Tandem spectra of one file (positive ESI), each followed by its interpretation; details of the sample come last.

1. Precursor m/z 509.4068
81.0704, 3%
83.0859, 4% <C6H11+>
85.1014, 18% <C6H13+>
87.0442, 4% <C4H7O2+>
89.0599, 100%
95.0857, 3%
97.1014, 6% <C7H13+>
109.1011, 3%
111.1169, 2%
117.0912, 4% <C6H13O2+>
133.0861, 39%
177.1124, 10%
-> Composition C27H57O8+; not identified further. Class: Organooxygen compounds. Estimated probability 1.00. RT = 6.9 min

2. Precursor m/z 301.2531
79.0545, 18% <C6H7+>
81.0338, 55% <C5H5O+>
81.0701, 27% <C6H9+>
91.0543, 12% <C7H7+>
93.0700, 18% <C7H9+>
95.0493, 100% <C6H7O+>
95.0856, 24% <C7H11+>
105.0700, 10% <C8H9+>
107.0493, 21% <C7H7O+>
107.0857, 8% <C8H11+>
109.1013, 10% <C8H13+>
121.1013, 10% <C9H13+>
131.0856, 9% <C10H11+>
301.2531, 12% <C21H33O+ precursor>
-> Composition C21H33O+; not identified further. Estimated probability 0.99. RT = 7.2 min.
Candidates, with the chance of each: 2-[(1E,8Z,11Z)-heptadeca-1,8,11-trienyl]furan, CCCCCC=CCC=CCCCCCC=Cc1ccco1 as [M+H]+, p=0.44; 1,4-Epoxy-16-hydroxyheneicos-1,3,12,14-tetraene, CCCCCC(O)C=CC=CCCCCCCCc1ccco1 as [M+H-H2O]+, p=0.09; none of these, p=0.47

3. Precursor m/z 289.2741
85.1014, 32% <C6H13+>
89.0599, 100%
107.0704, 60% <C4H11O3+>
-> Likely formula C17H36O3 ([M+H]+, ion C17H37O3+). Estimated probability 0.98. RT = 7.0 min

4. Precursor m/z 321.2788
79.0546, 37% <C6H7+>
81.0338, 27%
81.0702, 100% <C6H9+>
87.0443, 39%
91.0544, 27% <C7H7+>
93.0701, 52% <C7H9+>
95.0857, 85% <C7H11+>
105.0701, 20% <C8H9+>
107.0857, 30% <C8H11+>
109.1014, 35% <C8H13+>
113.0599, 36%
119.0858, 20% <C9H11+>
121.1013, 29% <C9H13+>
321.2798, 41% <C21H37O2+ precursor>
-> Level 3: related to FA 20:2, with +C (+12.0000 Da). Likely C21H36O2, observed as [M+H]+. The link is tentative. RT = 6.8 min

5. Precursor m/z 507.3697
79.0545, 29% <C6H7+>
81.0702, 63% <C6H9+>
83.0858, 38% <C6H11+>
93.0701, 27% <C7H9+>
95.0857, 65% <C7H11+>
97.1013, 100% <C7H13+>
107.0857, 34% <C8H11+>
109.1014, 40% <C8H13+>
121.1015, 16% <C9H13+>
125.0963, 88% <C8H13O+>
189.1124, 49% <C9H17O4+>
227.1279, 28% <C12H19O4+>
245.1389, 15% <C12H21O5+>
507.3704, 84% <C30H51O6+ precursor>
-> Composition C30H51O6+; not identified further. Estimated probability 0.98. RT = 6.6 min

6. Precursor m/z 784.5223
81.0702, 26% <C6H9+>
93.0700, 16% <C7H9+>
95.0857, 24% <C7H11+>
97.1014, 41% <C7H13+>
107.0858, 23% <C8H11+>
109.1014, 20% <C8H13+>
125.0963, 52% <C8H13O+>
133.1013, 30% <C10H13+>
189.1123, 39% <C9H17O4+>
227.1282, 100% <C12H19O4+>
469.2437, 55% <C24H37O9+>
507.3681, 28% <C30H51O6+>
561.3790, 27% <C33H53O7+>
731.4755, 19% <C42H67O10+>
-> Likely formula C42H70O12 ([M+NH4]+, ion C42H74NO12+). Estimated probability 0.94. RT = 7.2 min

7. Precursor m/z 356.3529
85.1014, 1% <C6H13+>
114.1279, 25% <C7H16N+>
158.1177, 1%
160.1334, 12% <C8H18NO2+>
240.2689, 4% <C16H34N+>
242.2845, 1% <C16H36N+>
297.2984, 1%
356.3529, 100% <C22H46NO2+ precursor>
-> Composition C22H46NO2+; not identified further. Estimated probability 1.00. RT = 6.1 min

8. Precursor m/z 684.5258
81.0700, 27% <C6H9+>
83.0856, 19% <C6H11+>
85.1014, 84% <C6H13+>
87.0443, 72% <C4H7O2+>
89.0600, 100% <C4H9O2+>
95.0858, 15% <C7H11+>
97.1012, 36% <C7H13+>
109.1013, 17% <C8H13+>
111.1167, 18% <C8H15+>
125.0962, 26% <C8H13O+>
133.0860, 21% <C6H13O3+>
189.1124, 26% <C9H17O4+>
227.1279, 21% <C12H19O4+>
301.2739, 23% <C18H37O3+>
-> Likely formula C35H70O11 ([M+NH4]+, ion C35H74NO11+). Estimated probability 0.90. RT = 7.9 min.
Candidates for C35H70O11 [M+NH4]+, with the chance of each: C=CCOCCOCCOCCOCCOCCOCCOCCOCCOCCOCCOCCCCCCCCCCCC, p=0.44; CCCCCCCCCCCCOCCOCCOCCOCCOCCOCCOCCOCCOCCOC1CCCCO1, p=0.05; CCCCCCCCCCCCOCCOCCOCCOCCOCCOCCOCCOCCOCCC(=O)OC(C)(C)C, p=0.04; none of these, p=0.47

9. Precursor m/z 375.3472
83.0857, 2%
85.1014, 17% <C6H13+>
89.0599, 100%
97.1012, 3%
107.0704, 4% <C4H11O3+>
133.0861, 13%
151.0968, 21% <C6H15O4+>
-> Composition C22H47O4+; not identified further. Class: Organooxygen compounds. Estimated probability 1.00. RT = 7.6 min

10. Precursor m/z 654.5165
85.1014, 68% <C6H13+>
87.0442, 18% <C4H7O2+>
89.0599, 100%
97.1013, 18% <C7H13+>
111.1171, 10% <C8H15+>
115.0756, 14% <C6H11O2+>
117.0912, 23% <C6H13O2+>
133.0861, 20%
227.2012, 16% <C14H27O2+>
301.2735, 14% <C18H37O3+>
309.2796, 13% <C20H37O2+>
310.2826, 15%
311.2864, 10%
654.5239, 20% <C34H72NO10+ precursor>
-> Likely formula C34H68O10 ([M+NH4]+, ion C34H72NO10+). Class: Organooxygen compounds. Estimated probability 0.92. RT = 7.6 min

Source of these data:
Study organism: Homo sapiens
Instrument: Q Exactive
Setting: house
Extract: ethanol
Material: surface swab
Dataset: Homechem LCMS data
Keywords: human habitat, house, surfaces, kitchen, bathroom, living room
